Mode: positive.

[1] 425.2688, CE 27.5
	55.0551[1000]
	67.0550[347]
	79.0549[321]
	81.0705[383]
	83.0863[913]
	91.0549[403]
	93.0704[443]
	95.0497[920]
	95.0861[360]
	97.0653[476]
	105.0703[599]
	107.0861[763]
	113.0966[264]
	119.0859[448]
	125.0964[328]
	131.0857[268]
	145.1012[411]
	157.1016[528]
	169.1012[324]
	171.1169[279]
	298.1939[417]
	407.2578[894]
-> Peaks explained: 407.2578 C27H35O3+, 107.0861 C8H11+, 105.0703 C8H9+, 95.0497 C6H7O+, 83.0863 C6H11+, 55.0551 C4H7+. The ion is C27H37O4+. Estimated probability 0.94.

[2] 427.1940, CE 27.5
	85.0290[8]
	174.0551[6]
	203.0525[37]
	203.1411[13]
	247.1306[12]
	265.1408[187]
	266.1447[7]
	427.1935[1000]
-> Fragment formulas: 265.1408 C13H22NaO4+, 247.1306 C13H20NaO3+, 203.1411 C12H20NaO+, 203.0525 C6H12NaO6+, 85.0290 C4H5O2+. C19H32NaO9+; most likely C19H32O9 as [M+Na]+. No structure assigned. Estimated probability 0.96.

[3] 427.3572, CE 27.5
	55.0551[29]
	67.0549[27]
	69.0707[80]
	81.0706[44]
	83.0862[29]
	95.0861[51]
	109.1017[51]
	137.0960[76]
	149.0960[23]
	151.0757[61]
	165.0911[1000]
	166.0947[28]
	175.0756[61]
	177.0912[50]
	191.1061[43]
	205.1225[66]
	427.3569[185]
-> Assigned ions: 165.0911 C10H13O2+, 69.0707 C5H9+. The ion is C29H47O2+. Likely class: Prenol lipids. Estimated probability 1.00.
Structure candidates for C29H46O2 [M+H]+, most likely first: CC(C)=CCCC(C)=CCCC(C)CCCC1(C)CCc2c(C)c(O)c(C)c(C)c2O1 0.46; CC(C)=CCCC(C)=CCCC(C)=CCCC(C)CCc1c(C)c(O)c(C)c(C)c1O 0.06; other 0.48

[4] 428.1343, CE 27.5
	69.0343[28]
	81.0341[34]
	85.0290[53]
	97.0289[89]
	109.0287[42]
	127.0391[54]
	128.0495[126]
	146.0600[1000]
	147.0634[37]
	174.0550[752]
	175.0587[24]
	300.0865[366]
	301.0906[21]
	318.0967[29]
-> Main product ions: 174.0550 C10H8NO2+, 146.0600 C9H8NO+. C22H22NO8+; most likely C22H21NO8 as [M+H]+. No structure assigned. Likely class: Quinolines and derivatives. Estimated probability 0.98.

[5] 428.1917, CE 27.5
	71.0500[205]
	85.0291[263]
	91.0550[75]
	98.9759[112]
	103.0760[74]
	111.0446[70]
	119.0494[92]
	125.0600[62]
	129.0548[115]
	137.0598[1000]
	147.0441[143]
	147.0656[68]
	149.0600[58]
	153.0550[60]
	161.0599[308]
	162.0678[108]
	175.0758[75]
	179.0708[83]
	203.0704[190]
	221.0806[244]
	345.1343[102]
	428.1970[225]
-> Fragment formulas: 221.0806 C12H13O4+, 203.0704 C12H11O3+, 161.0599 C10H9O2+, 137.0598 C8H9O2+, 85.0291 C4H5O2+, 71.0500 C4H7O+. C20H30NO9+; most likely C20H26O9 as [M+NH4]+. No structure assigned. Estimated probability 0.95.
Structure candidates for C20H26O9 [M+NH4]+, most likely first: COc1cc(C(O)C(CO)Oc2ccc(C(O)C(O)CO)cc2OC)ccc1O 0.44; other 0.56

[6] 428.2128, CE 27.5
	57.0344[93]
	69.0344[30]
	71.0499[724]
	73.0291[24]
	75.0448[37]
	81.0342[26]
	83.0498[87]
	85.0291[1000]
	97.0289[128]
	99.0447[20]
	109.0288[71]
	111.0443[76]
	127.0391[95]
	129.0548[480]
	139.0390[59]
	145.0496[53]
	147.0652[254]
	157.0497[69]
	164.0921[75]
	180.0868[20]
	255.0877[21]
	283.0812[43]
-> Main product ions: 129.0548 C6H9O3+, 85.0291 C4H5O2+, 71.0499 C4H7O+. C17H34NO11+; most likely C17H30O11 as [M+NH4]+. No structure assigned. Estimated probability 0.96.

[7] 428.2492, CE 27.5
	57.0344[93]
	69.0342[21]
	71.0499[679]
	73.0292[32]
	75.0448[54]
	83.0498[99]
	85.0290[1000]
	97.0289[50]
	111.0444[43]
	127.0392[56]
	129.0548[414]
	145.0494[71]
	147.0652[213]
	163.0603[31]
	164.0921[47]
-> Fragment formulas: 147.0652 C6H11O4+, 129.0548 C6H9O3+, 85.0290 C4H5O2+, 71.0499 C4H7O+. C18H38NO10+; most likely C18H34O10 as [M+NH4]+. No structure assigned. Likely class: Fatty Acyls. Estimated probability 0.99.
Structure candidates for C18H34O10 [M+NH4]+, most likely first: CCCCCCOC1OC(COC2OC(C)C(O)C(O)C2O)C(O)C(O)C1O (in silico) 0.06; CCCCCCOC1OC(CO)C(O)C(O)C1OC1OC(C)C(O)C(O)C1O 0.04; other 0.90

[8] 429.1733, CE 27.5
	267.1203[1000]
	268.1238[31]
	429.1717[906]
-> C18H30NaO10+; most likely C18H30O10 as [M+Na]+. No structure assigned. Likely class: Fatty Acyls. Estimated probability 0.98.

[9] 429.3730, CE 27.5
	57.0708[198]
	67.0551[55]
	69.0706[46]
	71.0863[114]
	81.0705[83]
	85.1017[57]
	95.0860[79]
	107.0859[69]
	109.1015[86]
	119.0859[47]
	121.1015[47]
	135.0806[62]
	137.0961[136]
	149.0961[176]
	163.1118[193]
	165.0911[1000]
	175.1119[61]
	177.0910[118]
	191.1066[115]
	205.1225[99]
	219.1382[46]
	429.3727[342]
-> Fragments: 165.0911 C10H13O2+, 163.1118 C11H15O+, 149.0961 C10H13O+, 57.0708 C4H9+. The ion is C29H49O2+. Likely class: Prenol lipids. Estimated probability 0.98.
Structure candidates for C29H48O2 [M+H]+, most likely first: Cc1c(C)c2c(c(C)c1O)CCC(C)(C=CCC(C)CCCC(C)CCCC(C)C)O2 0.26; other 0.74

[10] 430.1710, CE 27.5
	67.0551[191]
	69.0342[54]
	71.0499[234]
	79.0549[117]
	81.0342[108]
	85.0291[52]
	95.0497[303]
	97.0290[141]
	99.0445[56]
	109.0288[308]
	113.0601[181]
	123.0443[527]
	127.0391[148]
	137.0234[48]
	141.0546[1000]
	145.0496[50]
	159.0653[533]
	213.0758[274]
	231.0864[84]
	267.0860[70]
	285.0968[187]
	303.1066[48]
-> Main product ions: 213.0758 C10H13O5+, 159.0653 C7H11O4+, 141.0546 C7H9O3+, 123.0443 C7H7O2+, 109.0288 C6H5O2+, 95.0497 C6H7O+. C19H28NO10+; most likely C19H24O10 as [M+NH4]+. No structure assigned. Estimated probability 0.97.

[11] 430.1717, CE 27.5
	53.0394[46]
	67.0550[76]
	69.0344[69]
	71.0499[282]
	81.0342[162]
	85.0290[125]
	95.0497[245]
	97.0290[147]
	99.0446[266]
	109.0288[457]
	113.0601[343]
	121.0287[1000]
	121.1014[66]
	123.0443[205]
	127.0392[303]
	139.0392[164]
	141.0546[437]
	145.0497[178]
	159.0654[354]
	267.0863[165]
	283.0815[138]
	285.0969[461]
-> Fragment formulas: 285.0969 C13H17O7+, 121.0287 C7H5O2+, 109.0288 C6H5O2+. C19H28NO10+; most likely C19H24O10 as [M+NH4]+. No structure assigned. Estimated probability 0.96.

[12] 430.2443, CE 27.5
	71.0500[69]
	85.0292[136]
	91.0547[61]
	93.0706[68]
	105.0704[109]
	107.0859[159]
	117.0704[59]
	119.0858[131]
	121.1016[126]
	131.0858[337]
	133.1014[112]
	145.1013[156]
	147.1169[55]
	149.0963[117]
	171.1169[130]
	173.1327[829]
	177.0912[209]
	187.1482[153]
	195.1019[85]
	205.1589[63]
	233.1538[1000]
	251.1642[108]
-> Assigned ions: 233.1538 C15H21O2+, 177.0912 C11H13O2+, 173.1327 C13H17+, 145.1013 C11H13+, 131.0858 C10H11+, 107.0859 C8H11+. C21H36NO8+; most likely C21H32O8 as [M+NH4]+. No structure assigned. Estimated probability 0.96.

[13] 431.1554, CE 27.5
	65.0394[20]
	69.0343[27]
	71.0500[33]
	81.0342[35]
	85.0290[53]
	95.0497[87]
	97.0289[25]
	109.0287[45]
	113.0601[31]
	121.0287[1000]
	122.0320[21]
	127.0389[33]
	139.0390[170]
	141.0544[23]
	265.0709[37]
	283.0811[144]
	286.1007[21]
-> Peaks explained: 283.0811 C13H15O7+, 139.0390 C7H7O3+, 121.0287 C7H5O2+, 109.0287 C6H5O2+, 95.0497 C6H7O+, 85.0290 C4H5O2+. C19H27O11+; most likely C19H26O11 as [M+H]+. No structure assigned. Estimated probability 0.93.

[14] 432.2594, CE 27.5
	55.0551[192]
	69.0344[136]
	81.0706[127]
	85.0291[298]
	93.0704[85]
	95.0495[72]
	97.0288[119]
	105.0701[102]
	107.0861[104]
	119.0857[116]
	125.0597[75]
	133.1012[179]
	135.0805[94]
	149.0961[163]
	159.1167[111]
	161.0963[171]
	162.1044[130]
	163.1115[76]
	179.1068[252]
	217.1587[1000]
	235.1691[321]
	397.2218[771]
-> Fragment formulas: 397.2218 C21H33O7+, 235.1691 C15H23O2+, 217.1587 C15H21O+, 85.0291 C4H5O2+. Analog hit: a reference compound | CC(=O)CCC1=C(C)C(OC2OC(CO)C(O)C(O)C2O)C(O)CC1(C)C | [M+NH4]+ | delta +26.0157 | +C2H2. Formula C21H34O8, [M+NH4]+. The scaffold is a hypothesis.

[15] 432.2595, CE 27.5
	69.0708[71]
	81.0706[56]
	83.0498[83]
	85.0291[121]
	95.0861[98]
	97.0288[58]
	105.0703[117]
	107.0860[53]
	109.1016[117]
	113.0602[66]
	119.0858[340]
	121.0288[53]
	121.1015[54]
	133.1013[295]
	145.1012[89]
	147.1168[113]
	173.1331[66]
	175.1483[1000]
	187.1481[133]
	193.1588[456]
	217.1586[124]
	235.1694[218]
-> Assigned ions: 193.1588 C13H21O+, 175.1483 C13H19+, 119.0858 C9H11+. C21H38NO8+; most likely C21H34O8 as [M+NH4]+. No structure assigned. Estimated probability 0.98.

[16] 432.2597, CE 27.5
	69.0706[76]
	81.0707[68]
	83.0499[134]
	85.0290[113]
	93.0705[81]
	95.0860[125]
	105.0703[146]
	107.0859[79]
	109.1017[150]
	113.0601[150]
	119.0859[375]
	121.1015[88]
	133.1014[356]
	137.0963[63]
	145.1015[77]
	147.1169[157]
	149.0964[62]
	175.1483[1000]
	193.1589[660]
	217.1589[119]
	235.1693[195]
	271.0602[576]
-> Assigned ions: 193.1589 C13H21O+, 175.1483 C13H19+. C21H38NO8+; most likely C21H34O8 as [M+NH4]+. No structure assigned. Estimated probability 0.97.

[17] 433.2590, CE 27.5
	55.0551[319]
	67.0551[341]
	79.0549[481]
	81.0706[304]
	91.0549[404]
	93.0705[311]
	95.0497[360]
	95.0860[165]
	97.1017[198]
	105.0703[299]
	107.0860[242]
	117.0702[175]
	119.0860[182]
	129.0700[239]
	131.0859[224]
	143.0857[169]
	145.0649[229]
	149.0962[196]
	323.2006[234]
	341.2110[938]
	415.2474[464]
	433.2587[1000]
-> Fragment formulas: 415.2474 C25H35O5+, 341.2110 C22H29O3+, 91.0549 C7H7+, 79.0549 C6H7+. The ion is C25H37O6+. Estimated probability 1.00.

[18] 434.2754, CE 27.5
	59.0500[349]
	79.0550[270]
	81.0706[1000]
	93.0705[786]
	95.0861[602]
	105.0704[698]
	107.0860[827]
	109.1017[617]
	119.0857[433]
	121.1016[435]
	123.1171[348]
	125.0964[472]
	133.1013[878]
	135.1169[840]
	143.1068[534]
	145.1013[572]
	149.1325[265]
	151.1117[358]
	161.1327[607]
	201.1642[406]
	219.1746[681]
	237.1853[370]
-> Main product ions: 135.1169 C10H15+, 133.1013 C10H13+, 107.0860 C8H11+, 81.0706 C6H9+. C21H40NO8+; most likely C21H36O8 as [M+NH4]+. No structure assigned. Estimated probability 0.99.

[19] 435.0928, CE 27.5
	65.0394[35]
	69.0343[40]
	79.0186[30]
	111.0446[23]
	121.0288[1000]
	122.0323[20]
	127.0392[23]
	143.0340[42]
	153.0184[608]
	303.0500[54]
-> Fragments: 153.0184 C7H5O4+, 121.0288 C7H5O2+. The ion is C20H19O11+. Likely class: Benzene and substituted derivatives. Estimated probability 1.00.

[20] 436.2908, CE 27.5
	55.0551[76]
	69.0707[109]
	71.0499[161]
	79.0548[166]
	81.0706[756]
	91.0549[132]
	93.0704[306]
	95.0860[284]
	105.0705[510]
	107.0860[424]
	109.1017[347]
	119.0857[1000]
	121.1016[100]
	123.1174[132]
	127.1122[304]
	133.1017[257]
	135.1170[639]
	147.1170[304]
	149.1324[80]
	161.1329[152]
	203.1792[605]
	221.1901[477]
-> Fragments: 203.1792 C15H23+, 135.1170 C10H15+, 119.0857 C9H11+, 81.0706 C6H9+. C21H42NO8+; most likely C21H38O8 as [M+NH4]+. No structure assigned. Estimated probability 0.97.

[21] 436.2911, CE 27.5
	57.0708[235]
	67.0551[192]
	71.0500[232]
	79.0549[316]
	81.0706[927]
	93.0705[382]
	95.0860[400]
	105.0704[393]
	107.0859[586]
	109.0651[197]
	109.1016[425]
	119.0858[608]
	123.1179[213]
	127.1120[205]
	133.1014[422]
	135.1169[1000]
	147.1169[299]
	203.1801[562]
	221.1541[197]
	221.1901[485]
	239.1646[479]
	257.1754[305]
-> Peaks explained: 221.1901 C15H25O+, 203.1801 C15H23+, 135.1169 C10H15+, 119.0858 C9H11+, 107.0859 C8H11+, 81.0706 C6H9+. C21H42NO8+; most likely C21H38O8 as [M+NH4]+. No structure assigned. Estimated probability 0.96.

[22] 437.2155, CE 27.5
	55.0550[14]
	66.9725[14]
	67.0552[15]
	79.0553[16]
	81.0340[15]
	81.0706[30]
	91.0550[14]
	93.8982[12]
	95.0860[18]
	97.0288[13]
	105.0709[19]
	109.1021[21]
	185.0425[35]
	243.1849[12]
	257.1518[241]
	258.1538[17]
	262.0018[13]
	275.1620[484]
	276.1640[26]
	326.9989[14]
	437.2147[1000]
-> Fragments: 275.1620 C15H24NaO3+, 257.1518 C15H22NaO2+, 185.0425 C6H10NaO5+. C21H34NaO8+; most likely C21H34O8 as [M+Na]+. No structure assigned. Estimated probability 0.92.

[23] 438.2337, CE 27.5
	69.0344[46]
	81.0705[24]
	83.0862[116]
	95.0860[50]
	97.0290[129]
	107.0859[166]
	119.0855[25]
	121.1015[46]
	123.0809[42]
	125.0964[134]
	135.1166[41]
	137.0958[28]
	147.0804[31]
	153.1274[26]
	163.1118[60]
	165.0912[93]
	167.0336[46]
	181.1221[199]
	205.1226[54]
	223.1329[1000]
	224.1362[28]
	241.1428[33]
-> Fragments: 223.1329 C13H19O3+, 181.1221 C11H17O2+, 125.0964 C8H13O+, 107.0859 C8H11+, 97.0290 C5H5O2+, 83.0862 C6H11+. C19H36NO10+; most likely C19H32O10 as [M+NH4]+. No structure assigned. Estimated probability 0.99.

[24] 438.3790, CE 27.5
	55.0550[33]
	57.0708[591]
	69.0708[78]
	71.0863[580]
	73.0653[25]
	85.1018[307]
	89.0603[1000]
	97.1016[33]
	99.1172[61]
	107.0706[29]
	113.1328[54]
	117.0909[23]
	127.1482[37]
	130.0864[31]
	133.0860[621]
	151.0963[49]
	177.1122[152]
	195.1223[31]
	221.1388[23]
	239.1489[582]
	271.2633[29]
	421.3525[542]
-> Main product ions: 421.3525 C23H49O6+, 239.1489 C10H23O6+, 85.1018 C6H13+, 71.0863 C5H11+, 69.0708 C5H9+, 57.0708 C4H9+. C23H52NO6+; most likely C23H48O6 as [M+NH4]+. No structure assigned. Likely class: Organooxygen compounds. Estimated probability 0.99.
Structure candidates for C23H48O6 [M+NH4]+, most likely first: 2-[2-[2-[2-(2-tridecoxyethoxy)ethoxy]ethoxy]ethoxy]ethanol, CCCCCCCCCCCCCOCCOCCOCCOCCOCCO 0.30; other 0.70

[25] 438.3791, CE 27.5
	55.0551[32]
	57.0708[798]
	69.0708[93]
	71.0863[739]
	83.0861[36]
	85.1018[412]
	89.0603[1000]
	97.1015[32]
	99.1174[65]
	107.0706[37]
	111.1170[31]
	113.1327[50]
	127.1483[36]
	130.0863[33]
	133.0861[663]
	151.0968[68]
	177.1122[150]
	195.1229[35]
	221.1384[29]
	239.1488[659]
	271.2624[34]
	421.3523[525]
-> Assigned ions: 421.3523 C23H49O6+, 239.1488 C10H23O6+, 85.1018 C6H13+, 71.0863 C5H11+, 69.0708 C5H9+, 57.0708 C4H9+. C23H52NO6+; most likely C23H48O6 as [M+NH4]+. No structure assigned. Likely class: Organooxygen compounds. Estimated probability 0.99.
Structure candidates for C23H48O6 [M+NH4]+, most likely first: 2-[2-[2-[2-(2-tridecoxyethoxy)ethoxy]ethoxy]ethoxy]ethanol, CCCCCCCCCCCCCOCCOCCOCCOCCOCCO 0.30; other 0.70

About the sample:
Source given for the study: Bergenia purpurascens
MS platform: Q Exactive
Study: Reference metabolome of Bergenia purpurascens, several tissues, redundant spectra removed
